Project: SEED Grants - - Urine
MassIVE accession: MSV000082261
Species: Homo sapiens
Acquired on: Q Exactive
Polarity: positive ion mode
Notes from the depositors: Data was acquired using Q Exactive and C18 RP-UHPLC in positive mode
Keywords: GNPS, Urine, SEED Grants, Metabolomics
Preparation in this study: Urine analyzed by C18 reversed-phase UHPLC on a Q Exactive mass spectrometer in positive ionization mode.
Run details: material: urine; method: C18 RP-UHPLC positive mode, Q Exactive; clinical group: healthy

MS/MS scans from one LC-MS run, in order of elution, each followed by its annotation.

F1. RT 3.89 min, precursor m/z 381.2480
59.050 (100, C3H7O+), 60.081 (4), 81.070 (6, C6H9+), 85.028 (16, C4H5O2+), 95.085 (7, C7H11+), 103.075 (16, C5H11O2+), 114.066 (8), 117.091 (5, C6H13O2+), 119.085 (4, C9H11+), 131.070 (74, C6H11O3+), 161.132 (4, C12H17+), 175.039 (14)
Assignment: Ion C18H37O8+, likely [M+H]+ of C18H36O8; structure open. Estimated probability 0.92.
Candidates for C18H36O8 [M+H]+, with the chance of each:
CC(O)COC(C)COC(C)COC(C)COC(C)COC(C)C(=O)O (in silico) 0.18
CC(O)COC(C)COC(C)COC(C)C(=O)OC(C)COC(C)CO 0.05
CC(O)COC(C)COC(C)COC(C)COC(C)COCCC(=O)O 0.03
other 0.74

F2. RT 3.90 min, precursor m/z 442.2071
59.049 (8, C3H7O+), 67.055 (5, C5H7+), 69.070 (5, C5H9+), 81.070 (9, C6H9+), 85.029 (6, C4H5O2+), 85.065 (4, C5H9O+), 91.054 (9, C7H7+), 95.085 (8, C7H11+), 105.070 (8, C8H9+), 107.085 (5, C8H11+), 109.101 (9, C8H13+), 117.070 (42, C9H9+), 129.070 (13, C10H9+), 131.086 (11, C10H11+), 143.085 (8, C11H11+), 145.101 (8, C11H13+), 149.060 (8, C9H9O2+), 157.101 (6, C12H13+), 159.117 (7, C12H15+), 169.101 (4, C13H13+), 171.116 (9, C13H15+), 185.132 (18, C14H17+), 195.116 (13, C15H15+), 203.107 (9, C13H15O2+), 205.013 (4), 213.127 (37, C15H17O+), 229.122 (17, C15H17O2+), 230.126 (22), 231.138 (100, C15H19O2+), 232.141 (6), 233.008 (5), 247.169 (14, C16H23O2+), 249.148 (93, C15H21O3+), 250.152 (7), 265.142 (9), 265.178 (5)
Assignment: Ion C21H32NO9+, likely [M+NH4]+ of C21H28O9; structure open. Estimated probability 0.96.

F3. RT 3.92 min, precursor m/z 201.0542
115.054 (62, C9H7+ (C3H2O3 lost)), 117.070 (3, C9H9+ (C3O3 lost)), 132.969 (3), 143.049 (48, C10H7O+ (C2H2O2 lost)), 159.044 (9), 171.044 (36, C11H7O2+ (CH2O lost)), 173.060 (12, C11H9O2+ (CO lost)), 201.054 (100, C12H9O3+ (precursor))
Assignment: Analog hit: 1-hydroxy-2-naphthoic acid | O=C(O)c1ccc2ccccc2c1O | [M+H]+ | delta +12.0000 | +C. That gives C12H8O3 ([M+H]+). Treat the relationship as a lead only.

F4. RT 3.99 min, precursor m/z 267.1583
67.054 (33, C5H7+), 69.070 (44, C5H9+), 81.070 (90, C6H9+), 85.029 (100, C4H5O2+), 91.054 (39, C7H7+), 93.070 (58, C7H9+), 95.085 (89, C7H11+), 105.070 (37, C8H9+), 107.085 (49, C8H11+), 109.065 (33, C7H9O+), 109.101 (60, C8H13+), 119.085 (54, C9H11+), 121.101 (67, C9H13+), 123.080 (38, C8H11O+), 123.117 (48, C9H15+), 133.101 (83, C10H13+), 135.116 (45, C10H15+), 143.085 (29, C11H11+), 145.101 (40, C11H13+), 147.117 (30, C11H15+), 159.117 (28, C12H15+), 161.096 (27, C11H13O+), 161.133 (51, C12H17+), 165.091 (28, C10H13O2+), 183.101 (31, C10H15O3+ (C5H8O lost)), 185.132 (34, C14H17+ (CH6O4 lost)), 189.128 (28, C13H17O+ (C2H6O3 lost)), 189.163 (31, C14H21+ (CH2O4 lost)), 203.143 (72, C14H19O+ (CH2O2 + H2O lost)), 207.101 (66, C12H15O3+ (C3H8O lost)), 213.163 (28), 221.153 (37, C14H21O2+ (CH2O2 lost)), 231.137 (53, C15H19O2+ (2 H2O lost)), 231.173 (48), 249.145 (43), 249.185 (64)
Assignment: The ion is C15H23O4+. Estimated probability 0.99.

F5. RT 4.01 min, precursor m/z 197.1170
55.018 (20, C3H3O+), 55.055 (13, C4H7+), 67.055 (50, C5H7+), 69.070 (23, C5H9+), 71.049 (14, C4H7O+), 79.054 (12, C6H7+), 81.070 (79, C6H9+), 83.049 (19, C5H7O+), 83.086 (14, C6H11+), 85.065 (9, C5H9O+), 91.054 (43, C7H7+), 93.070 (34, C7H9+), 95.086 (53, C7H11+), 105.070 (58, C8H9+ (C3H8O3 lost)), 107.085 (55, C8H11+ (C3H6O3 lost)), 109.065 (17, C7H9O+ (C4H8O2 lost)), 109.101 (100, C8H13+ (C3H4O3 lost)), 113.964 (24), 119.086 (27, C9H11+ (C2H6O3 lost)), 121.101 (10, C9H13+ (C2H4O3 lost)), 123.081 (19, C8H11O+ (C3H6O2 lost)), 123.117 (12, C9H15+ (C2H2O3 lost)), 131.974 (14), 133.101 (90, C10H13+ (CH2O2 + H2O lost)), 135.117 (25, C10H15+ (CH2O3 lost)), 136.052 (9), 137.060 (12, C8H9O2+ (C3H8O lost)), 137.132 (37), 151.076 (49, C9H11O2+ (C2H6O lost)), 151.112 (18, C10H15O+ (CH2O2 lost)), 154.062 (58, C8H10O3+•), 161.132 (66), 169.086 (29, C9H13O3+ (C2H4 lost)), 179.107 (10, C11H15O2+ (H2O lost)), 179.143 (46), 182.057 (30)
Assignment: The ion is C11H17O3+. Estimated probability 0.99.
